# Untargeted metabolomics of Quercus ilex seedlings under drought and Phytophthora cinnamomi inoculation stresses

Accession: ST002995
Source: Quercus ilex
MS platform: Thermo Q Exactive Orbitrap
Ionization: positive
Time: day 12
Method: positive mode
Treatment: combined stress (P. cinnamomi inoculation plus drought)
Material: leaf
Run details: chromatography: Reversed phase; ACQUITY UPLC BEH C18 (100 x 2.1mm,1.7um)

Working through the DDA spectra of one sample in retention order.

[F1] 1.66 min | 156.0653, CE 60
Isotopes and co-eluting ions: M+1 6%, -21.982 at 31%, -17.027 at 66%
S [50-100%]	110.0236 [C5H4NO2+ (C2H6O lost)]
M [15-50%]	84.0443 [C4H6NO+ (C3H4O2 lost)] 110.0599 [C6H8NO+ (CH2O2 lost)]
W [0-15%]	73.0284 [C3H5O2+ (C4H5NO lost)] 82.0287 [C4H4NO+ (C3H6O2 lost)] 82.0650 [C5H8N+ (C2H2O3 lost)] 138.0548 [C7H8NO2+ (H2O lost)] 156.0654 [precursor]
-> Likely formula C7H9NO3 ([M+H]+, ion C7H10NO3+).

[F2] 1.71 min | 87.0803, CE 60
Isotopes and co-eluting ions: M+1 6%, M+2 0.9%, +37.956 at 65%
S [50-100%]	69.0698 [C5H9+ (H2O lost)]
W [0-15%]	53.0023 57.0701 [C4H9+ (CH2O lost)] 69.0336 87.0803 [precursor]
-> Likely formula C5H10O ([M+H]+, ion C5H11O+).
Structure candidates for C5H10O [M+H]+, most likely first: 0.25 Cyclopentanol, OC1CCCC1; 0.05 2-Methyltetrahydrofuran, CC1CCCO1; 0.04 Isoprenol, C=C(C)CCO; 0.03 Tetrahydropyran, C1CCOCC1; 0.63 none of these

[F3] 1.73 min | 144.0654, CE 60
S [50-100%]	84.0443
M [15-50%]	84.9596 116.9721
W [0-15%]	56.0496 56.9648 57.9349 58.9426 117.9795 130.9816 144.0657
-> Composition C6H10NO3+; not identified further. This ion alone may not settle the call.

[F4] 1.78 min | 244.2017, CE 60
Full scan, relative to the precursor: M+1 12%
S [50-100%]	114.0913 [C6H12NO+]
M [15-50%]	69.0699 [C5H9+] 79.0542 [C6H7+] 131.1181 [C6H15N2O+] 227.1747 [C12H23N2O2+ (NH3 lost)] 244.2022 [precursor]
W [0-15%]	55.9347 67.0543 [C5H7+] 70.0653 [C4H8N+] 71.0859 [C5H11+] 72.0812 [C4H10N+] 96.0812 [C6H10N+] 97.0651 [C6H9O+] 170.9143 171.9219 184.9306 188.9257 229.9282
-> Composition C12H26N3O2+; not identified further.

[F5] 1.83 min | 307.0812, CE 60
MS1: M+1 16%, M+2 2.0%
S [50-100%]	139.0390 [C7H7O3+]
W [0-15%]	65.0385 68.9970 107.0491 111.0440 [C6H7O2+] 131.0490 135.0440 [C8H7O2+] 163.0389 [C9H7O3+]
-> C15H14O7, [M+H]+: Epigallocatechin or an isomer (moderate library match). Oc1cc(O)c2c(c1)OC(c1cc(O)c(O)c(O)c1)C(O)C2

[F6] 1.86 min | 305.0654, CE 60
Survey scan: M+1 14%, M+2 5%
S [50-100%]	139.0389 [C7H7O3+]
M [15-50%]	65.0386 [C5H5+] 123.0440 [C7H7O2+] 151.0389 [C8H7O3+]
W [0-15%]	53.0023 [C3HO+] 68.9971 [C3HO2+] 81.0334 [C5H5O+] 95.0492 [C6H7O+] 105.0336 [C7H5O+] 109.0286 [C6H5O2+] 111.0443 [C6H7O2+] 121.0285 [C7H5O2+] 127.0392 [C6H7O3+] 133.0284 [C8H5O2+] 147.0444 [C9H7O2+] 155.0343 [C7H7O4+] 179.0344 [C9H7O4+] 203.0333 [C11H7O4+]
-> Likely formula C15H12O7 ([M+H]+, ion C15H13O7+).

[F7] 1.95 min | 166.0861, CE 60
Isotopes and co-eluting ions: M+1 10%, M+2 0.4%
S [50-100%]	120.0808 [C8H10N+ phenylalanine immonium]
M [15-50%]	103.0542 [C8H7+ (CH5NO2 lost)]
W [0-15%]	79.0542 [C6H7+ (*c1ccccc1)] 91.0542 [C7H7+ benzyl/tropylium] 93.0698 [C7H9+ (*Cc1ccccc1)]
-> Level 2: Phenylalanine | C9H11NO2 | [M+H]+ | NC(Cc1ccccc1)C(=O)O

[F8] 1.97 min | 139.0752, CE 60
S [50-100%]	79.0542 [C6H7+ (C2H4O2 lost)] 93.0698 [C7H9+ (CH2O2 lost)] 111.0232
M [15-50%]	65.0385 [C5H5+ (C3H6O2 lost)] 78.9970 84.9596 91.0542 [C7H7+ (CH4O2 lost)] 95.0491 [C6H7O+ (C2H4O lost)] 97.0076 97.0648 [C6H9O+ (C2H2O lost)] 105.0447 111.0440 [C6H7O2+ (C2H4 lost)]
W [0-15%]	60.9864 61.0285 [C2H5O2+ (C6H6 lost)] 77.0385 [C6H5+ (C2H6O2 lost)] 83.0491 [C5H7O+ (C3H4O lost)] 93.0335 [C6H5O+ (C2H6O lost)] 121.0284
-> Composition C8H11O2+; not identified further.

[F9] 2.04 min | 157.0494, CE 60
S [50-100%]	79.0542 [C6H7+ (CH2O4 lost)] 95.0491 [C6H7O+ (CH2O3 lost)]
M [15-50%]	55.0543 [C4H7+] 65.0386 [C5H5+ (C2H4O4 lost)] 67.0542 [C5H7+ (C2H2O4 lost)] 77.0384 [C6H5+ (CH4O4 lost)] 83.0490 [C5H7O+ (C2H2O3 lost)] 93.0699 97.0647 105.0447 111.0440 [C6H7O2+ (CH2O2 lost)] 128.9865 139.0753 143.0020
W [0-15%]	61.0285 [C2H5O2+ (C5H4O2 lost)] 78.9497 91.0541 114.9710
-> Composition C7H9O4+; not identified further. May be an in-source fragment.

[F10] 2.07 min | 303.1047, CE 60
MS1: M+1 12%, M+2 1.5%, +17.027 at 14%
S [50-100%]	203.0527 [C6H12NaO6+] 303.1045 [precursor]
M [15-50%]	141.0526 [C5H10NaO3+]
W [0-15%]	50.9772 77.9152 146.0810 257.8939
-> Composition C11H20NaO8+; not identified further.

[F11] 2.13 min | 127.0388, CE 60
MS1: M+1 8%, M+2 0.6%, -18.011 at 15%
S [50-100%]	81.0334 [C5H5O+ (CH2O2 lost)] 85.0647 109.0283 [C6H5O2+ (H2O lost)]
M [15-50%]	53.0387 [C4H5+ (C2H2O3 lost)] 67.0541 69.0334 [C4H5O+ (C2H2O2 lost)] 81.0698 127.0389 [precursor]
W [0-15%]	55.0180 [C3H3O+ (C3H4O2 lost)] 55.9345 71.0490 [C4H7O+ (C2O2 lost)] 79.0541 99.0439 [C5H7O2+ (CO lost)] 109.0648
-> Composition C6H7O3+; not identified further.

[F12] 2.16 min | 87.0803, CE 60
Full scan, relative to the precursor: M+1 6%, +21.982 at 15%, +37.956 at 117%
S [50-100%]	69.0697 [C5H9+ (H2O lost)]
M [15-50%]	69.0334 87.0802 [precursor]
W [0-15%]	51.0266 57.0701 [C4H9+ (CH2O lost)] 74.9053
-> Likely formula C5H10O ([M+H]+, ion C5H11O+).
Structure candidates for C5H10O [M+H]+, most likely first: 0.25 Cyclopentanol, OC1CCCC1; 0.05 2-Methyltetrahydrofuran, CC1CCCO1; 0.04 Isoprenol, C=C(C)CCO; 0.03 Tetrahydropyran, C1CCOCC1; 0.63 none of these

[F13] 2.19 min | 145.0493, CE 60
S [50-100%]	85.0647
M [15-50%]	67.0541 [C5H7+ (CH2O4 lost)] 81.0698 85.0283 [C4H5O2+ (C2H4O2 lost)] 99.0439 [C5H7O2+ (CH2O2 lost)] 103.0388 [C4H7O3+ (C2H2O lost)] 130.9817
W [0-15%]	55.0543 [C4H7+ (C2H2O4 lost)] 55.9345 57.0336 [C3H5O+ (C3H4O3 lost)] 59.0492 [C3H7O+ (C3H2O3 lost)] 69.0334 [C4H5O+ (C2H4O3 lost)] 71.0490 [C4H7O+ (C2H2O3 lost)] 79.0541 81.0334 [C5H5O+ (CH2O2 + H2O lost)] 116.9660 127.0752 145.0493 [precursor]
-> Composition C6H9O4+; not identified further.

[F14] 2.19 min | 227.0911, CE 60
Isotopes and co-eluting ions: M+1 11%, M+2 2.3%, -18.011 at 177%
S [50-100%]	91.0542 [C7H7+] 167.0701 [C9H11O3+ (C2H4O2 lost)] 177.0547 [C10H9O3+ (CH6O2 lost)]
M [15-50%]	55.9346 77.0386 [C6H5+] 78.0462 [C6H6+•] 89.0384 [C7H5+] 95.0489 [C6H7O+] 103.0541 [C8H7+] 105.0448 106.0416 [C7H6O+•] 121.0647 [C8H9O+] 123.0440 [C7H7O2+] 131.0493 [C9H7O+ (C2H8O4 lost)] 137.0600 [C8H9O2+ (C3H6O3 lost)] 149.0595 [C9H9O2+ (C2H6O3 lost)]
W [0-15%]	122.0362 [C7H6O2+•] 134.0362 [C8H6O2+•]
-> Likely formula C11H14O5 ([M+H]+, ion C11H15O5+).

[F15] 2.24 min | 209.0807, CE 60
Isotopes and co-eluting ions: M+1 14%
S [50-100%]	91.0542 [C7H7+] 149.0596 [C9H9O2+ (C2H4O2 lost)] 177.0545 [C10H9O3+ (CH4O lost)]
M [15-50%]	78.0463 [C6H6+•] 89.0385 [C7H5+] 95.0491 [C6H7O+] 103.0542 [C8H7+] 105.0446 106.0413 [C7H6O+•] 107.0494 [C7H7O+] 117.0335 [C8H5O+ (C3H8O3 lost)] 119.0489 [C8H7O+ (C3H6O3 lost)] 121.0647 [C8H9O+ (C3H4O3 lost)] 131.0492 [C9H7O+ (C2H6O3 lost)] 134.0360 [C8H6O2+•] 148.0518 [C9H8O2+•] 159.0438 [C10H7O2+ (CH6O2 lost)] 209.0808 [precursor]
-> Composition C11H13O4+; not identified further.

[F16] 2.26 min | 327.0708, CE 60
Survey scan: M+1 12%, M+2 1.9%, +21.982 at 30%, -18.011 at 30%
S [50-100%]	153.0183 [C7H5O4+]
M [15-50%]	79.0179 [C5H3O+] 81.0334 [C5H5O+] 83.0492 [C5H7O+] 107.0127 109.0283 [C6H5O2+] 127.0389 [C6H7O3+] 139.0391 [C7H7O3+] 153.0296
W [0-15%]	65.0387 [C5H5+] 95.0492 [C6H7O+] 97.0286 [C5H5O2+] 111.0440 [C6H7O2+] 120.0806 125.0236 [C6H5O3+] 136.0756 143.0342 [C6H7O4+] 171.0291 [C7H7O5+]
-> Likely formula C14H14O9 ([M+H]+, ion C14H15O9+).
Structure candidates, most likely first: 0.12 3-Galloylshikimic acid, O=C(O)C1=CC(OC(=O)c2cc(O)c(O)c(O)c2)C(O)C(O)C1 as [M+H]+; 0.08 Theogallin, O=C(OC1CC(O)(C(=O)O)CC(O)C1O)c1cc(O)c(O)c(O)c1 as [M+H-H2O]+; 0.03 O=C(O)C1=CC(O)C(OC(=O)c2cc(O)c(O)c(O)c2)C(O)C1 as [M+H]+; 0.77 none of these

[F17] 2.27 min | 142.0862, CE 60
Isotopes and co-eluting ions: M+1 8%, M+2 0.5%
S [50-100%]	96.0443 [C5H6NO+ (C2H6O lost)] 124.0757 [C7H10NO+ (H2O lost)] 142.0863 [precursor]
M [15-50%]	79.0542 [C6H7+ (CH5NO2 lost)] 81.0698 [C6H9+ (CH3NO2 lost)] 82.0287 [C4H4NO+ (C3H8O lost)] 83.0365 86.0600 [C4H8NO+ (C3H4O lost)] 96.0807 [C6H10N+ (CH2O2 lost)] 112.0757 [C6H10NO+ (CH2O lost)]
W [0-15%]	56.9423 57.0336 [C3H5O+ (C4H7NO lost)] 68.0494 [C4H6N+ (C3H6O2 lost)] 69.0698 [C5H9+ (C2H3NO2 lost)] 70.0651 [C4H8N+ (C3H4O2 lost)] 81.0573 98.0599 [C5H8NO+ (C2H4O lost)] 111.0679
-> Likely formula C7H11NO2 ([M+H]+, ion C7H12NO2+).
Structure candidates for C7H11NO2 [M+H]+, most likely first: 0.07 CC(CO)C1C=CC(=O)N1 (in silico); 0.05 2-(1,3-oxazol-5-yl)butan-1-ol, CCC(CO)c1cnco1; 0.03 3-(3-hydroxypropylidene)pyrrolidin-2-one, O=C1NCCC1=CCCO; 0.85 none of these

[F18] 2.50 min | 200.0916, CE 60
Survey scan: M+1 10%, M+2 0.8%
S [50-100%]	94.0650 [C6H8N+] 108.0806 [C7H10N+ (C2H4O4 lost)] 122.0599 [C7H8NO+ (C2H6O3 lost)] 136.0756 [C8H10NO+ (CH2O2 + H2O lost)] 140.0705 [C7H10NO2+ (C2H4O2 lost)] 154.0862 [C8H12NO2+ (CH2O2 lost)] 182.0810 [C9H12NO3+ (H2O lost)] 200.0917 [precursor]
M [15-50%]	67.0541 [C5H7+] 80.0493 [C5H6N+] 91.0541 [C7H7+] 93.0572 [C6H7N+•] 95.0490 [C6H7O+] 110.0599 [C6H8NO+ (C3H6O3 lost)]
W [0-15%]	69.0698 [C5H9+] 81.0698 [C6H9+] 123.0676 [C7H9NO+•] 164.0704 [C9H10NO2+ (2 H2O lost)]
-> Composition C9H14NO4+; not identified further.

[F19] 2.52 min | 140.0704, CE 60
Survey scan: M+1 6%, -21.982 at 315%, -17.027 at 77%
S [50-100%]	70.0651 [C4H8N+ (C3H2O2 lost)]
W [0-15%]	98.9843 112.0757 [C6H10NO+ (CO lost)] 116.9717
-> Composition C7H10NO2+; not identified further. This ion alone may not settle the call.

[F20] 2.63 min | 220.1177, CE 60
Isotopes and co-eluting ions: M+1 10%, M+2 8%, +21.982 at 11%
S [50-100%]	90.0549 [C3H8NO2+]
M [15-50%]	67.0542 [C5H7+] 70.0287 [C3H4NO+] 72.0443 [C3H6NO+] 85.0647 [C5H9O+] 98.0235 [C4H4NO2+] 116.0342 [C4H6NO3+ (*C(=O)NCCC(=O)O)] 124.0757 [C7H10NO+ (C2H8O4 lost)] 184.0966 [C9H14NO3+ (2 H2O lost)] 202.1072 [C9H16NO4+ (H2O lost)] 220.1181 [precursor]
W [0-15%]	57.0699 [C4H9+] 59.0493 [C3H7O+] 69.0699 [C5H9+] 95.0490 [C6H7O+] 103.0752 [C5H11O2+ (*C(O)C(C)(C)CO)] 142.0865 [C7H12NO2+ (C2H6O3 lost)] 171.9216
-> Level 2: pantothenic acid | C9H17NO5 | [M+H]+ | CC(C)(CO)C(O)C(=O)NCCC(=O)O

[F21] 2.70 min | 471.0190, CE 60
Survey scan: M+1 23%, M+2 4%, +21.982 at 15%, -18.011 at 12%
S [50-100%]	379.0078 407.0040 453.0091
M [15-50%]	139.0542 155.0490 167.0489 195.0438 [C13H7O2+] 211.0381 [C13H7O3+] 223.0393 239.0334 251.0336 267.0284 295.0222 307.0223 323.0193 351.0121 363.0127 391.0089
-> Likely formula C21H10O13 ([M+H]+, ion C21H11O13+).
Structure candidates for C21H10O13 [M+H]+, most likely first: 0.37 Flavogallonic acid, O=C(O)c1cc(O)c(O)c(O)c1-c1c(O)c(O)c2oc(=O)c3cc(O)c(O)c4oc(=O)c1c2c43; 0.03 O=C(O)c1c2c(cc3oc(=O)c4c(O)c(O)c(O)c(O)c4c13)oc(=O)c1cc(O)c(O)c(O)c12 (in silico); 0.60 none of these

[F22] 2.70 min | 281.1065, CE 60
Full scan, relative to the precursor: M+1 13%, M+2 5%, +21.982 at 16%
S [50-100%]	123.0790 [C6H9N3+•]
M [15-50%]	81.0446 [C4H5N2+] 82.0525 281.1066 [precursor]
W [0-15%]	54.0340 [C3H4N+] 55.0418 122.0711 [C6H8N3+]
-> Likely formula C12H16N4O2S ([M+H]+, ion C12H17N4O2S+).
Structure candidates for C12H16N4O2S [M+H]+, most likely first: 0.50 Cc1ncc(Cn2c(C)c(CCO)sc2=O)c(N)n1; 0.50 none of these

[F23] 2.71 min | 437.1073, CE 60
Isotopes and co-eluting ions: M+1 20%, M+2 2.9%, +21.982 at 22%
S [50-100%]	123.0440 [C7H7O2+] 207.0287 [C10H7O5+]
M [15-50%]	147.0439 [C9H7O2+] 165.0182 [C8H5O4+] 179.0337 [C9H7O4+] 183.0286 [C8H7O5+] 359.0760 [C18H15O8+ (C2H6O3 lost)]
W [0-15%]	65.0386 [C5H5+] 68.9971 [C3HO2+] 81.0334 [C5H5O+] 91.0541 [C7H7+] 95.0491 [C6H7O+] 105.0335 [C7H5O+] 119.0490 [C8H7O+] 165.0546 [C9H9O3+] 237.0395 [C11H9O6+] 249.0388 [C12H9O6+] 267.0506 [C12H11O7+]
-> Likely formula C20H20O11 ([M+H]+, ion C20H21O11+).

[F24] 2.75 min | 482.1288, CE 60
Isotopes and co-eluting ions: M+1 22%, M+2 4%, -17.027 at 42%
S [50-100%]	123.0440 [C7H7O2+]
M [15-50%]	165.0181 [C8H5O4+] 183.0289 [C8H7O5+] 277.0348 [C13H9O7+] 313.0555 [C13H13O9+]
W [0-15%]	95.0492 [C6H7O+] 137.0231 [C7H5O3+] 147.0440 [C9H7O2+] 149.0234 [C8H5O3+] 151.0390 [C8H7O3+] 177.0182 [C9H5O4+] 205.0135 223.0245 [C10H7O6+] 233.0448 [C12H9O5+] 249.0399 [C12H9O6+] 267.0510 295.0456 [C13H11O8+] 297.0602 [C13H13O8+]
-> Likely formula C21H20O12 ([M+NH4]+, ion C21H24NO12+).

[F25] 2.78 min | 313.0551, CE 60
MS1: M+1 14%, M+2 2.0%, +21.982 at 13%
S [50-100%]	165.0182 [C8H5O4+]
M [15-50%]	55.0180 [C3H3O+] 65.0386 [C5H5+] 68.9972 [C3HO2+] 121.0283 [C7H5O2+] 149.0236 [C8H5O3+] 151.0385 [C8H7O3+] 177.0187 [C9H5O4+] 183.0288 [C8H7O5+] 191.0326 223.0233 [C10H7O6+ (C3H6O3 lost)] 233.0443 [C12H9O5+ (CH4O4 lost)]
W [0-15%]	109.0286 [C6H5O2+] 137.0233 [C7H5O3+] 139.0388 [C7H7O3+] 205.0502 [C11H9O4+] 249.0390 [C12H9O6+ (CH2O2 + H2O lost)] 277.0356
-> Composition C13H13O9+; not identified further.

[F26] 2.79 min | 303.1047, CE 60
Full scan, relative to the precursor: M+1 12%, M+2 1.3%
S [50-100%]	203.0526 [C6H12NaO6+]
M [15-50%]	141.0529 [C5H10NaO3+] 185.0422 [C6H10NaO5+] 303.1049 [precursor]
W [0-15%]	89.0388 [C7H5+] 91.0543 [C7H7+] 105.0702 [C8H9+] 123.0440 [C7H7O2+] 151.8622 156.8645 194.7784 257.0095 275.0226
-> Likely formula C11H20O8 ([M+Na]+, ion C11H20NaO8+).

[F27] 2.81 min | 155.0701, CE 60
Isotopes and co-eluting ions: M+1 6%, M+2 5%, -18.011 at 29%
S [50-100%]	65.0385 [C5H5+ (C3H6O3 lost)] 67.0540 [C5H7+ (C3H4O3 lost)] 111.0441 [C6H7O2+ (C2H4O lost)] 113.0597 [C6H9O2+ (C2H2O lost)]
M [15-50%]	60.9381 72.9371 81.0335 [C5H5O+ (C3H6O2 lost)] 81.0699 [C6H9+ (C2H2O3 lost)] 85.0647 [C5H9O+ (C3H2O2 lost)] 90.9476 93.0333 [C6H5O+ (C2H6O2 lost)] 95.0492 [C6H7O+ (C2H4O2 lost)] 108.9590 127.0388 [C6H7O3+ (C2H4 lost)] 137.0238 155.0698 [precursor]
W [0-15%]	104.9633 113.0187
-> Likely formula C8H10O3 ([M+H]+, ion C8H11O3+).

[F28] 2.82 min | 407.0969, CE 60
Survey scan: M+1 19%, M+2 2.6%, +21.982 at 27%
S [50-100%]	123.0440 [C7H7O2+] 207.0289 [C10H7O5+]
M [15-50%]	119.0492 [C8H7O+] 147.0441 [C9H7O2+] 165.0182 [C8H5O4+] 179.0340 [C9H7O4+] 191.0338 [C10H7O4+] 359.0768 [C18H15O8+ (CH4O2 lost)]
W [0-15%]	68.9971 [C3HO2+] 79.0179 [C5H3O+] 91.0543 [C7H7+] 95.0492 [C6H7O+] 105.0445 165.0548 [C9H9O3+] 167.0338 [C8H7O4+] 183.0292 [C8H7O5+] 221.0437 [C11H9O5+] 237.0384 [C11H9O6+]
-> Composition C19H19O10+; not identified further.

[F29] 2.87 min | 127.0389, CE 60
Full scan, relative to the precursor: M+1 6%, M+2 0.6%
S [50-100%]	127.0389 [precursor]
M [15-50%]	81.0334 [C5H5O+ (CH2O2 lost)] 85.0647 109.0284 [C6H5O2+ (H2O lost)]
W [0-15%]	53.0387 [C4H5+ (C2H2O3 lost)] 55.0179 [C3H3O+ (C3H4O2 lost)] 55.9344 67.0542 69.0334 [C4H5O+ (C2H2O2 lost)] 71.0491 [C4H7O+ (C2O2 lost)] 79.0542 81.0698 99.0440 [C5H7O2+ (CO lost)]
-> Composition C6H7O3+; not identified further.
